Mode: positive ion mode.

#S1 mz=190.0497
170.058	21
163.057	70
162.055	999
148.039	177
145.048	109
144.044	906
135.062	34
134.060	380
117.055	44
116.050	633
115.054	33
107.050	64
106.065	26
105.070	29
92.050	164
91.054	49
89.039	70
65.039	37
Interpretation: The ion is C10H8NO3+. Elutes at 2.3 min.
Assigned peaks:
162.055 C9H8NO2+ (loss of CO)
148.039 C8H6NO2+ (loss of C2H2O)
144.044 C9H6NO+ (loss of CH2O2)
134.060 C8H8NO+ (loss of C2O2)
116.050 C8H6N+ (loss of C2H2O3)
107.050 C7H7O+ (loss of C3HNO2)
92.050 C6H6N+ (loss of C4H2O3)
91.054 C7H7+ (loss of C3HNO3)
89.039 C7H5+

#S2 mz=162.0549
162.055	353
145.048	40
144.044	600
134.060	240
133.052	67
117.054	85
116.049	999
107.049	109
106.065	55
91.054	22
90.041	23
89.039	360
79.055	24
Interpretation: The ion is C9H8NO2+. Likely class: Quinolines and derivatives. Elutes at 2.3 min.
Assigned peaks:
162.055 C9H8NO2+ precursor
144.044 C9H6NO+ (loss of H2O)
134.060 C8H8NO+ (loss of CO)
116.049 C8H6N+ (loss of CH2O2)
107.049 C7H7O+ (loss of C2HNO)
106.065 C7H8N+ (loss of C2O2)
89.039 C7H5+ (loss of C2H3NO2)

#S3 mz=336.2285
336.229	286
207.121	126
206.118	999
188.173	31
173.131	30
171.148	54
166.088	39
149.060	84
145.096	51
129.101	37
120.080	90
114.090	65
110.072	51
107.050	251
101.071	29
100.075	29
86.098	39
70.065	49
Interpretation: Likely formula C18H29N3O3 ([M+H]+, ion C18H30N3O3+). Likely class: Phenols. Elutes at 2.4 min.
Ranked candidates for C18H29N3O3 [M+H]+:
CC(=O)NCCCCNCCCNC(=O)CCc1ccc(O)cc1 (in silico), p=22%
other, p=78%
Assigned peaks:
336.229 C18H30N3O3+ precursor
206.118 C12H16NO2+
171.148 C9H19N2O+
149.060 C9H9O2+
120.080 C8H10N+
114.090 C6H12NO+
110.072 C5H8N3+
107.050 C7H7O+
70.065 C4H8N+

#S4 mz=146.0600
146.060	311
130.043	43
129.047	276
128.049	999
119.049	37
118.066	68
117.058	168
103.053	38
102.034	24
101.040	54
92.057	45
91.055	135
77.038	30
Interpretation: The ion is C9H8NO+. Likely class: Isoquinolines and derivatives. Possibly formed in the source. Elutes at 2.8 min.
Assigned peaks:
146.060 C9H8NO+ precursor
128.049 C9H6N+ (loss of H2O)
118.066 C8H8N+ (loss of CO)
91.055 C7H7+ (loss of C2HNO)

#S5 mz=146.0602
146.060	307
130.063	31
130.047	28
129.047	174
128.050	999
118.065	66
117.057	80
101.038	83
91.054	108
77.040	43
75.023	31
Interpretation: The ion is C9H8NO+. Likely class: Isoquinolines and derivatives. Possibly formed in the source. Elutes at 2.8 min.
Assigned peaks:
146.060 C9H8NO+ precursor
128.050 C9H6N+ (loss of H2O)
118.065 C8H8N+ (loss of CO)
101.038 C8H5+ (loss of CH3NO)
91.054 C7H7+ (loss of C2HNO)
77.040 C6H5+ (loss of C3H3NO)

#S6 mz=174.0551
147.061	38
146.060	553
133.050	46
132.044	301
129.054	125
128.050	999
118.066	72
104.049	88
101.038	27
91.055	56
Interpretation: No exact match. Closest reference: (2-oxo-2,3-dihydro-1H-indol-3-yl)acetic acid, O=C(O)CC1C(=O)Nc2ccccc21 ([M+H]+ 192.0655), shifted by -18.0106 (-H2O). (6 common, 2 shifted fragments) Ion formula C10H8NO2+. Reads as water lost: an anhydro form, or an in-source dehydration ion of the same compound. The formula is firmer than the structure. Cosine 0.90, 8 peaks. Elutes at 2.8 min.
Assigned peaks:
146.060 C9H8NO+ (loss of CO)
132.044 C8H6NO+ (loss of C2H2O)
128.050 C9H6N+ (loss of CH2O2)
118.066 C8H8N+ (loss of C2O2)
104.049 C7H6N+ (loss of C3H2O2)
101.038 C8H5+ (loss of C2H3NO2)
91.055 C7H7+ (loss of C3HNO2)

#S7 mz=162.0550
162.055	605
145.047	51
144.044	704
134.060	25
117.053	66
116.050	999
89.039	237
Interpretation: Likely formula C9H7NO2 ([M+H]+, ion C9H8NO2+). Likely class: Quinolines and derivatives. Elutes at 2.9 min.
Assigned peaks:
162.055 C9H8NO2+ precursor
144.044 C9H6NO+ (loss of H2O)
116.050 C8H6N+ (loss of CH2O2)
89.039 C7H5+ (loss of C2H3NO2)

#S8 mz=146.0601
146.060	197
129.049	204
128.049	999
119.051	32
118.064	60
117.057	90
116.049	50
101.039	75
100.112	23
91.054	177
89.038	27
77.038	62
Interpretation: The ion is C9H8NO+. Likely class: Isoquinolines and derivatives. Possibly formed in the source. Elutes at 2.9 min.
Assigned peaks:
146.060 C9H8NO+ precursor
128.049 C9H6N+ (loss of H2O)
118.064 C8H8N+ (loss of CO)
116.049 C8H6N+ (loss of CH2O)
101.039 C8H5+ (loss of CH3NO)
91.054 C7H7+ (loss of C2HNO)
77.038 C6H5+ (loss of C3H3NO)

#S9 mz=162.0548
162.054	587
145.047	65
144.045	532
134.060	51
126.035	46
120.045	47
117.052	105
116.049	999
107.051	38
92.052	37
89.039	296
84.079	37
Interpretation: Likely formula C9H7NO2 ([M+H]+, ion C9H8NO2+). Likely class: Quinolines and derivatives. Elutes at 2.9 min.
Assigned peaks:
162.054 C9H8NO2+ precursor
144.045 C9H6NO+ (loss of H2O)
134.060 C8H8NO+ (loss of CO)
120.045 C7H6NO+ (loss of C2H2O)
116.049 C8H6N+ (loss of CH2O2)
89.039 C7H5+ (loss of C2H3NO2)

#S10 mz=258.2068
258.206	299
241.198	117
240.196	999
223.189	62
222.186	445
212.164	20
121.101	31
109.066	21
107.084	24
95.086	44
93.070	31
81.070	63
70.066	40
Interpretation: Level 3: related to the [M+H]+ ion of swainsonine, OC1CN2CCCC(O)C2C1O, with +C6H12 (+84.0939 Da). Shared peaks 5, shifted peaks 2. So [M+H]+ of C14H27NO3. The formula is firmer than the structure. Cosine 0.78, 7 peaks. Elutes at 3.2 min.
Assigned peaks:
258.206 C14H28NO3+ precursor
240.196 C14H26NO2+ (loss of H2O)
222.186 C14H24NO+ (loss of 2 H2O)
93.070 C7H9+
81.070 C6H9+
70.066 C4H8N+

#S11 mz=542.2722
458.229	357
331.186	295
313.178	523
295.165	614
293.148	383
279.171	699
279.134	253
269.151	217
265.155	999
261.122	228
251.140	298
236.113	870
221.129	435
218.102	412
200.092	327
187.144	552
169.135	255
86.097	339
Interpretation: Likely formula C25H39N3O10 ([M+H]+, ion C25H40N3O10+). Likely class: Carboxylic acids and derivatives. Elutes at 3.3 min.
Ranked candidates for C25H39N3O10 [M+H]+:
CC(C)CC(NC(=O)C(NCC(=O)C(O)C(O)C(O)CO)C(C)O)C(=O)NC(Cc1ccccc1)C(=O)O (in silico), p=18%
CCC(C)C(NC(=O)C(NCC(=O)C(O)C(O)C(O)CO)C(C)O)C(=O)NC(Cc1ccccc1)C(=O)O (in silico), p=3%
other, p=79%
Assigned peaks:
458.229 C24H32N3O6+ (loss of CH8O4)
331.186 C15H27N2O6+
295.165 C15H23N2O4+
293.148 C15H21N2O4+
279.171 C15H23N2O3+
279.134 C14H19N2O4+
265.155 C14H21N2O3+
261.122 C14H17N2O3+
251.140 C13H19N2O3+
236.113 C9H18NO6+
221.129 C12H17N2O2+
218.102 C9H16NO5+
200.092 C9H14NO4+
187.144 C9H19N2O2+
86.097 C5H12N+

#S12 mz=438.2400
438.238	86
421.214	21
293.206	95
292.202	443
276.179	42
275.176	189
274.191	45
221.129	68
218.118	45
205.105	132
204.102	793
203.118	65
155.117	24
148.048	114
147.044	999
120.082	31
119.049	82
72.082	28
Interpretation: C25H31N3O4, seen as [M+H]+. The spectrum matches Dicoumaroyl Spermidine, O=C(C=Cc1ccc(O)cc1)NCCCCNCCCNC(=O)C=Cc1ccc(O)cc1 (MSI level 2). Class: Benzenoids / Benzene and substituted derivatives. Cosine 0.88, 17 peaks. Elutes at 3.5 min.
Assigned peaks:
438.238 C25H32N3O4+ precursor
292.202 C16H26N3O2+
275.176 C16H23N2O2+
274.191 C16H24N3O+
221.129 C12H17N2O2+ (piece *NCCCNC(=O)C=Cc1ccc(O)cc1)
204.102 C12H14NO2+ (piece *CCCNC(=O)C=Cc1ccc(O)cc1)
203.118 C12H15N2O+
147.044 C9H7O2+ coumaroyl acylium
119.049 C8H7O+ (piece *C=Cc1ccc(O)cc1)
72.082 C4H10N+

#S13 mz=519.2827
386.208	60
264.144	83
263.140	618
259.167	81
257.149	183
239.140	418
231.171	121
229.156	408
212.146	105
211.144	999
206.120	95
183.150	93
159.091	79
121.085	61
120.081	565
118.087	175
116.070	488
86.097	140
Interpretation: Likely formula C26H38N4O7 ([M+H]+, ion C26H39N4O7+). Likely class: Carboxylic acids and derivatives. Elutes at 3.5 min.
Assigned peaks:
386.208 C21H28N3O4+
263.140 C14H19N2O3+
259.167 C12H23N2O4+
257.149 C12H21N2O4+
239.140 C12H19N2O3+
231.171 C11H23N2O3+
229.156 C11H21N2O3+
211.144 C11H19N2O2+
183.150 C10H19N2O+
159.091 C10H11N2+
120.081 C8H10N+
118.087 C5H12NO2+
116.070 C5H10NO2+
86.097 C5H12N+

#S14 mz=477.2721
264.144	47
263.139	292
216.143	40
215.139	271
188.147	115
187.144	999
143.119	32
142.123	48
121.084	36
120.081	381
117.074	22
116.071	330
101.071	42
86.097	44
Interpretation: Likely formula C24H36N4O6 ([M+H]+, ion C24H37N4O6+). Likely class: Polypeptides. Elutes at 3.6 min.
Ranked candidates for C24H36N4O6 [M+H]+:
CCC(C)C(NC(=O)C(N)C(C)O)C(=O)NC(Cc1ccccc1)C(=O)N1CCCC1C(=O)O (in silico), p=13%
CC(C)CC(NC(=O)C(N)C(C)O)C(=O)NC(Cc1ccccc1)C(=O)N1CCCC1C(=O)O (in silico), p=8%
other, p=79%
Assigned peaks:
263.139 C14H19N2O3+
215.139 C10H19N2O3+
187.144 C9H19N2O2+
142.123 C8H16NO+
120.081 C8H10N+
116.071 C5H10NO2+
101.071 C4H9N2O+
86.097 C5H12N+

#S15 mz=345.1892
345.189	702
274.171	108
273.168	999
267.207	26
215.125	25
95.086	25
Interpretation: Likely formula C15H30O7 ([M+Na]+, ion C15H30NaO7+). Elutes at 3.9 min.
Ranked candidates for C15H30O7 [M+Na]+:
CC(O)COC(C)COC(C)COC(C)COCCC(=O)O, p=22%
CC(O)COC(C)COC(C)COC(C)COC(C)C(=O)O (in silico), p=12%
CCCCOCCOCCOCCOCCOCCC(=O)O, p=7%
other, p=59%

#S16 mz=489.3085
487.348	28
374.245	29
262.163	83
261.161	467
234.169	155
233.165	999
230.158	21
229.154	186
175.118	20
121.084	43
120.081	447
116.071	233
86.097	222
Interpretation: The ion is C26H41N4O5+. Likely class: Polypeptides. Elutes at 4.0 min.
Assigned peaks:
261.161 C15H21N2O2+
233.165 C14H21N2O+
229.154 C11H21N2O3+
120.081 C8H10N+
116.071 C5H10NO2+
86.097 C5H12N+

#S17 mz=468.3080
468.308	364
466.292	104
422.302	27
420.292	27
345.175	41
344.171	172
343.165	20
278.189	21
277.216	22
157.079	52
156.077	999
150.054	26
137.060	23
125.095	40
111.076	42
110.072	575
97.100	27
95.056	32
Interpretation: Likely formula C24H41N3O6 ([M+H]+, ion C24H42N3O6+). Likely class: Carboxylic acids and derivatives. Elutes at 4.0 min.
Assigned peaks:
468.308 C24H42N3O6+ precursor
156.077 C6H10N3O2+
110.072 C5H8N3+

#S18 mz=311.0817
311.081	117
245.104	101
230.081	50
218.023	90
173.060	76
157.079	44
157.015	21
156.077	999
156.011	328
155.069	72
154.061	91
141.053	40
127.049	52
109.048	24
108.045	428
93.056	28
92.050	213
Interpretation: C12H14N4O4S, seen as [M+H]+. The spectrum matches Sulfadimethoxine, COc1cc(NS(=O)(=O)c2ccc(N)cc2)nc(OC)n1 (MSI level 2). The spectrum does not separate it from Sulfadoxine (COc1ncnc(NS(=O)(=O)c2ccc(N)cc2)c1OC). Class: Benzenoids > Benzene and substituted derivatives. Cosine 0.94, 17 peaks. Elutes at 4.0 min.
Assigned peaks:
311.081 C12H15N4O4S+ precursor
245.104 C12H13N4O2+ (loss of H2O2S)
218.023 C6H8N3O4S+ (loss of C6H7N)
156.077 C6H10N3O2+
156.011 C6H6NO2S+
155.069 C8H11O3+
154.061 C6H8N3O2+
141.053 C7H9O3+
127.049 C5H7N2O2+
108.045 C6H6NO+
92.050 C6H6N+

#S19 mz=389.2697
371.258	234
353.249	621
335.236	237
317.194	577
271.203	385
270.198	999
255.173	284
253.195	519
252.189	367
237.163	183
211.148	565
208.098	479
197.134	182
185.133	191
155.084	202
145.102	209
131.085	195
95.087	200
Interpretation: The ion is C24H37O4+. Likely class: Steroids and steroid derivatives. Elutes at 4.0 min.
Assigned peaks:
371.258 C24H35O3+ (loss of H2O)
353.249 C24H33O2+ (loss of 2 H2O)
335.236 C24H31O+ (loss of 3 H2O)
255.173 C18H23O+
253.195 C19H25+
211.148 C16H19+
197.134 C15H17+
185.133 C14H17+
145.102 C11H13+
131.085 C10H11+

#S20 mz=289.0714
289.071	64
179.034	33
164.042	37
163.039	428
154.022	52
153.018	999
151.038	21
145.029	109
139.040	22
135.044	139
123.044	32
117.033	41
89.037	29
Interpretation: Neutral formula C15H12O6 ([M+H]+); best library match Eriodictyol, SMILES c1cc(O)c(O)cc1C1CC(=O)c2c(O)cc(O)cc2O1. The spectrum does not separate it from O=C1c2cc(O)cc(O)c2OCC1c1ccc(O)c(O)c1. Belongs to Phenylpropanoids and polyketides / Flavonoids. Elutes at 4.1 min.
Assigned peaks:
289.071 C15H13O6+ precursor
179.034 C9H7O4+
163.039 C9H7O3+
153.018 C7H5O4+
145.029 C9H5O2+
139.040 C7H7O3+
135.044 C8H7O2+
123.044 C7H7O2+
117.033 C8H5O+
89.037 C7H5+

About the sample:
Species: Mus musculus
Instrument: maXis
Preparation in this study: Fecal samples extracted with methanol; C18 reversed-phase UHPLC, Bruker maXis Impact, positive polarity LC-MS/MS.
Material: feces
Extract: methanol
Method: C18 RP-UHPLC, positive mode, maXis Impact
Title: SEED Mouse Fecal
Keywords: mouse, fecal, SEED
